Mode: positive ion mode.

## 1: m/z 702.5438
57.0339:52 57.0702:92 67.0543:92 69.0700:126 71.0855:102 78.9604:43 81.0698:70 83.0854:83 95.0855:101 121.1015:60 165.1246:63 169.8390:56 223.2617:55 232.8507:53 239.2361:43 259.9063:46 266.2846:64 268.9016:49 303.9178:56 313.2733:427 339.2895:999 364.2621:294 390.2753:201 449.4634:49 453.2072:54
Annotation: C39H76NO7P, [M+H]+: PE O-34:2 or an isomer (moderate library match). Only the total of carbons and double bonds is known. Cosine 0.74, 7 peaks. Elutes at 24.2 min.
Peaks: 95.0855 C7H11+; 121.1015 C9H13+; 266.2846 C18H36N+; 313.2733 C19H37O3+; 339.2895 C21H39O3+; 364.2621 C18H39NO4P+

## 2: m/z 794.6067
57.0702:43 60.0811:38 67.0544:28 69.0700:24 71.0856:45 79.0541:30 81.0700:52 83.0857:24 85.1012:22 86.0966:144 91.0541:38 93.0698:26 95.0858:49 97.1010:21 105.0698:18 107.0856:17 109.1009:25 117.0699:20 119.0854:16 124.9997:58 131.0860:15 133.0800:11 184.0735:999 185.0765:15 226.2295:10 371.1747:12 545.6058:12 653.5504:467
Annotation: Level 3: PC O-38:5 | C46H84NO7P | [M+H]+. Only the total of carbons and double bonds is known. Elutes at 24.2 min.
Peaks: 57.0702 C4H9+; 71.0856 C5H11+; 81.0700 C6H9+; 86.0966 C5H12N+; 95.0858 C7H11+; 124.9997 C2H6O4P+; 184.0735 C5H15NO4P+

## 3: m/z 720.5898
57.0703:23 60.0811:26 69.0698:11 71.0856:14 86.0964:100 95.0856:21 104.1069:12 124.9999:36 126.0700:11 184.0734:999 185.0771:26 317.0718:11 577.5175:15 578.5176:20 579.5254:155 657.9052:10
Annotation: Lipid: PC O-32:0 (C40H82NO7P, [M+H]+). Only the total of carbons and double bonds is known. Elutes at 24.2 min.
Peaks: 86.0964 C5H12N+; 184.0734 C5H15NO4P+

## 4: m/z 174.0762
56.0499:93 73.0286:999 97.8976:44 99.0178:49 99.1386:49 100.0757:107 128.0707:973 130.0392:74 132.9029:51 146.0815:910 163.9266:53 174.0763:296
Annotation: Ion formula C7H12NO4+; adduct and structure open. Estimated probability 0.98. Elutes at 24.3 min.
Peaks: 56.0499 C3H6N+; 73.0286 C3H5O2+; 100.0757 C5H10NO+ (C2H2O3 lost); 128.0707 C6H10NO2+ (CH2O2 lost); 146.0815 C6H12NO3+ (CO lost); 174.0763 C7H12NO4+ (precursor)

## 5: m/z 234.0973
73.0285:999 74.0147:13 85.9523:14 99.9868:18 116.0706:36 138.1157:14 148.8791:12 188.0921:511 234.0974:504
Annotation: Ion formula C9H16NO6+; adduct and structure open. Estimated probability 0.99. Elutes at 24.3 min.
Peaks: 73.0285 C3H5O2+; 188.0921 C8H14NO4+ (CH2O2 lost); 234.0974 C9H16NO6+ (precursor)
Chance of each structure for C9H15NO6 [M+H]+: 2-[bis(2-formyloxyethyl)amino]ethyl formate, O=COCCN(CCOC=O)CCOC=O (42%); 3-[bis(2-formyloxyethyl)amino]propanoic acid, O=COCCN(CCOC=O)CCC(=O)O (5%); 3-[bis(2-carboxyethyl)amino]propanoic acid, O=C(O)CCN(CCC(=O)O)CCC(=O)O (4%); none of these (49%)

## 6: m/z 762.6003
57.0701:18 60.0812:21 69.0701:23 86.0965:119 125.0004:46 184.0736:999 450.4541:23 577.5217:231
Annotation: Level 3: PC 34:0 | C42H84NO8P | [M+H]+. Elutes at 24.3 min.
Peaks: 86.0965 C5H12N+; 125.0004 C2H6O4P+; 184.0736 C5H15NO4P+; 577.5217 C40H67NO+•

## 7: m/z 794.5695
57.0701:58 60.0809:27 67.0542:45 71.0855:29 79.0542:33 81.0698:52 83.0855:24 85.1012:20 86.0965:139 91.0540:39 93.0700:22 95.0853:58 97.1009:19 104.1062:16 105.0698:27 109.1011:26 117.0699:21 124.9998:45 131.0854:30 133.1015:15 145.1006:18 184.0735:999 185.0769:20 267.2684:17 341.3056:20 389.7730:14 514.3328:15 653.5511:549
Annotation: Ion formula C45H81NO8P+; adduct and structure open. Estimated probability 0.95. Elutes at 24.3 min.
Peaks: 57.0701 C4H9+; 67.0542 C5H7+; 81.0698 C6H9+; 86.0965 C5H12N+; 95.0853 C7H11+; 124.9998 C2H6O4P+; 184.0735 C5H15NO4P+; 653.5511 C43H73O4+

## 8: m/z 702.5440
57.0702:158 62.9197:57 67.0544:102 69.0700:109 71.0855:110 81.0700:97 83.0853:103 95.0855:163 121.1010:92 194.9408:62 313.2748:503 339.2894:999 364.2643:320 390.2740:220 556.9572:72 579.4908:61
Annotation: Ion formula C39H77NO7P+; adduct and structure open. Estimated probability 1.00. Elutes at 24.3 min.
Peaks: 57.0702 C4H9+; 67.0544 C5H7+; 69.0700 C5H9+; 71.0855 C5H11+; 81.0700 C6H9+; 83.0853 C6H11+; 95.0855 C7H11+; 121.1010 C9H13+; 313.2748 C19H37O3+; 339.2894 C21H39O3+; 364.2643 C25H34NO+; 579.4908 C36H68O3P+

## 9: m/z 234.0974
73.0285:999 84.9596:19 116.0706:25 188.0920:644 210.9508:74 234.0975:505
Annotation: Ion formula C9H16NO6+; adduct and structure open. Class: Carboxylic acids and derivatives. Estimated probability 0.99. Elutes at 24.3 min.
Peaks: 73.0285 C3H5O2+; 188.0920 C8H14NO4+ (CH2O2 lost); 234.0975 C9H16NO6+ (precursor)
Chance of each structure for C9H15NO6 [M+H]+: 2-[bis(2-formyloxyethyl)amino]ethyl formate, O=COCCN(CCOC=O)CCOC=O (42%); 3-[bis(2-formyloxyethyl)amino]propanoic acid, O=COCCN(CCOC=O)CCC(=O)O (5%); 3-[bis(2-carboxyethyl)amino]propanoic acid, O=C(O)CCN(CCC(=O)O)CCC(=O)O (4%); none of these (49%)

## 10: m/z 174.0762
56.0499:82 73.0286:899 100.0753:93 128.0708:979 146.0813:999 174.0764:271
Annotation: Ion formula C7H12NO4+; adduct and structure open. Estimated probability 0.98. Elutes at 24.3 min.
Peaks: 56.0499 C3H6N+; 73.0286 C3H5O2+; 100.0753 C5H10NO+ (C2H2O3 lost); 128.0708 C6H10NO2+ (CH2O2 lost); 146.0813 C6H12NO3+ (CO lost); 174.0764 C7H12NO4+ (precursor)

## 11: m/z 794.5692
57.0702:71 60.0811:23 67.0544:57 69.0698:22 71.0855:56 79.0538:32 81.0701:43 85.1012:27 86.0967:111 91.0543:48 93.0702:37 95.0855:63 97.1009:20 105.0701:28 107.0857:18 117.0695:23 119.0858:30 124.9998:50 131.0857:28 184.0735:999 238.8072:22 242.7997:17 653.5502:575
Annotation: Ion formula C45H81NO8P+; adduct and structure open. Estimated probability 0.95. Elutes at 24.4 min.
Peaks: 57.0702 C4H9+; 67.0544 C5H7+; 71.0855 C5H11+; 81.0701 C6H9+; 86.0967 C5H12N+; 91.0543 C7H7+; 95.0855 C7H11+; 124.9998 C2H6O4P+; 184.0735 C5H15NO4P+; 653.5502 C43H73O4+

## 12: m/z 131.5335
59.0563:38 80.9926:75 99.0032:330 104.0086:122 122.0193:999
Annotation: Unassigned. Elutes at 24.4 min.

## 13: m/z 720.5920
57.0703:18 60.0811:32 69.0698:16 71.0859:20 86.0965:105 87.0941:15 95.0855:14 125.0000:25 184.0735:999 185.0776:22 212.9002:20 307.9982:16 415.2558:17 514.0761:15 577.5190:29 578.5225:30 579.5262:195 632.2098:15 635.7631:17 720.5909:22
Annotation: Lipid: PC O-32:0 (C40H82NO7P, [M+H]+). Elutes at 24.4 min.
Peaks: 86.0965 C5H12N+; 184.0735 C5H15NO4P+; 720.5909 C40H83NO7P+ (precursor)

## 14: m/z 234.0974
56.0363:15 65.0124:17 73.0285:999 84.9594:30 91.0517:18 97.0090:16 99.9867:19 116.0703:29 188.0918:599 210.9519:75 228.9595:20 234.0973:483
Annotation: Ion formula C9H16NO6+; adduct and structure open. Class: Carboxylic acids and derivatives. Estimated probability 0.99. Elutes at 24.4 min.
Peaks: 73.0285 C3H5O2+; 188.0918 C8H14NO4+ (CH2O2 lost); 234.0973 C9H16NO6+ (precursor)
Chance of each structure for C9H15NO6 [M+H]+: 2-[bis(2-formyloxyethyl)amino]ethyl formate, O=COCCN(CCOC=O)CCOC=O (42%); 3-[bis(2-formyloxyethyl)amino]propanoic acid, O=COCCN(CCOC=O)CCC(=O)O (5%); 3-[bis(2-carboxyethyl)amino]propanoic acid, O=C(O)CCN(CCC(=O)O)CCC(=O)O (4%); none of these (49%)

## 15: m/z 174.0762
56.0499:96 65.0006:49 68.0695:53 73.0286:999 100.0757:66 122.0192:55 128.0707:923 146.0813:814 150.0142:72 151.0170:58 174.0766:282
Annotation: Ion formula C7H12NO4+; adduct and structure open. Estimated probability 0.98. Elutes at 24.4 min.
Peaks: 56.0499 C3H6N+; 73.0286 C3H5O2+; 100.0757 C5H10NO+ (C2H2O3 lost); 128.0707 C6H10NO2+ (CH2O2 lost); 146.0813 C6H12NO3+ (CO lost); 174.0766 C7H12NO4+ (precursor)

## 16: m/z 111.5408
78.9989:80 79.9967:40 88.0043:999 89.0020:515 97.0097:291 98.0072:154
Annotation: Unknown. Elutes at 24.4 min.

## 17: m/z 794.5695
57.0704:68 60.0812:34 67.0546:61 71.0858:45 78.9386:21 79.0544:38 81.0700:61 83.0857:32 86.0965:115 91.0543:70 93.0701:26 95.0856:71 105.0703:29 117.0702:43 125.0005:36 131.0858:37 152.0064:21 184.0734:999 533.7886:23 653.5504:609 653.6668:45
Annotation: Ion formula C45H81NO8P+; adduct and structure open. Estimated probability 0.95. Elutes at 24.4 min.
Peaks: 57.0704 C4H9+; 67.0546 C5H7+; 71.0858 C5H11+; 81.0700 C6H9+; 86.0965 C5H12N+; 91.0543 C7H7+; 95.0856 C7H11+; 117.0702 C9H9+; 184.0734 C5H15NO4P+; 653.5504 C43H73O4+

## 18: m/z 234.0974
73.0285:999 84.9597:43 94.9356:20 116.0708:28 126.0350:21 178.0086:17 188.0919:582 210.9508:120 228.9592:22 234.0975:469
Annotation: Ion formula C9H16NO6+; adduct and structure open. Class: Carboxylic acids and derivatives. Estimated probability 0.99. Elutes at 24.5 min.
Peaks: 73.0285 C3H5O2+; 188.0919 C8H14NO4+ (CH2O2 lost); 234.0975 C9H16NO6+ (precursor)
Chance of each structure for C9H15NO6 [M+H]+: 2-[bis(2-formyloxyethyl)amino]ethyl formate, O=COCCN(CCOC=O)CCOC=O (42%); 3-[bis(2-formyloxyethyl)amino]propanoic acid, O=COCCN(CCOC=O)CCC(=O)O (5%); 3-[bis(2-carboxyethyl)amino]propanoic acid, O=C(O)CCN(CCC(=O)O)CCC(=O)O (4%); none of these (49%)

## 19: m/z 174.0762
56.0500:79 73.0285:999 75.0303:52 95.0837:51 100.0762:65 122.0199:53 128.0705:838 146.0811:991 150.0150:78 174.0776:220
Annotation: Ion formula C7H12NO4+; adduct and structure open. Estimated probability 0.98. Elutes at 24.5 min.
Peaks: 56.0500 C3H6N+; 73.0285 C3H5O2+; 100.0762 C5H10NO+ (C2H2O3 lost); 128.0705 C6H10NO2+ (CH2O2 lost); 146.0811 C6H12NO3+ (CO lost); 174.0776 C7H12NO4+ (precursor)

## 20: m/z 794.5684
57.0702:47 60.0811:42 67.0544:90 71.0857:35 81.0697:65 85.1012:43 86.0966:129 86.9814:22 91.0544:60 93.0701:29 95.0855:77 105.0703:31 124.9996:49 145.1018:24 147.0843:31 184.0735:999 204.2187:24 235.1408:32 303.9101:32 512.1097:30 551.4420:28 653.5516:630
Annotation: Ion formula C45H81NO8P+; adduct and structure open. Estimated probability 0.95. Elutes at 24.5 min.
Peaks: 57.0702 C4H9+; 60.0811 C3H10N+; 67.0544 C5H7+; 81.0697 C6H9+; 85.1012 C6H13+; 86.0966 C5H12N+; 91.0544 C7H7+; 95.0855 C7H11+; 124.9996 C2H6O4P+; 184.0735 C5H15NO4P+; 653.5516 C43H73O4+

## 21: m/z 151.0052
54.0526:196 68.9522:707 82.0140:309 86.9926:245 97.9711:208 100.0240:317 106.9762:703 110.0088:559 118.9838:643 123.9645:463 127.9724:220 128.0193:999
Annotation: No annotation. Elutes at 24.5 min.

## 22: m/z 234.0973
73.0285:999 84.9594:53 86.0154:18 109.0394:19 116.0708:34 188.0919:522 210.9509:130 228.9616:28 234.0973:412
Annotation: Ion formula C9H16NO6+; adduct and structure open. Estimated probability 0.99. Elutes at 24.6 min.
Peaks: 73.0285 C3H5O2+; 188.0919 C8H14NO4+ (CH2O2 lost); 234.0973 C9H16NO6+ (precursor)
Chance of each structure for C9H15NO6 [M+H]+: 2-[bis(2-formyloxyethyl)amino]ethyl formate, O=COCCN(CCOC=O)CCOC=O (42%); 3-[bis(2-formyloxyethyl)amino]propanoic acid, O=COCCN(CCOC=O)CCC(=O)O (5%); 3-[bis(2-carboxyethyl)amino]propanoic acid, O=C(O)CCN(CCC(=O)O)CCC(=O)O (4%); none of these (49%)

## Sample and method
Mass spectrometer: Q Exactive HF
Preparation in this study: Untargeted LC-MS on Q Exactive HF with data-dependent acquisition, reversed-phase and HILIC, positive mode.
Method: reversed-phase LC, positive mode, DDA
Run type: pooled QC
Study: Metabolomics Workbench ST001429 - GNPS MYC regulates ribosome biogenesis and mitochondrial gene expression programs through its interaction with Host Cell Factor-1
Keywords: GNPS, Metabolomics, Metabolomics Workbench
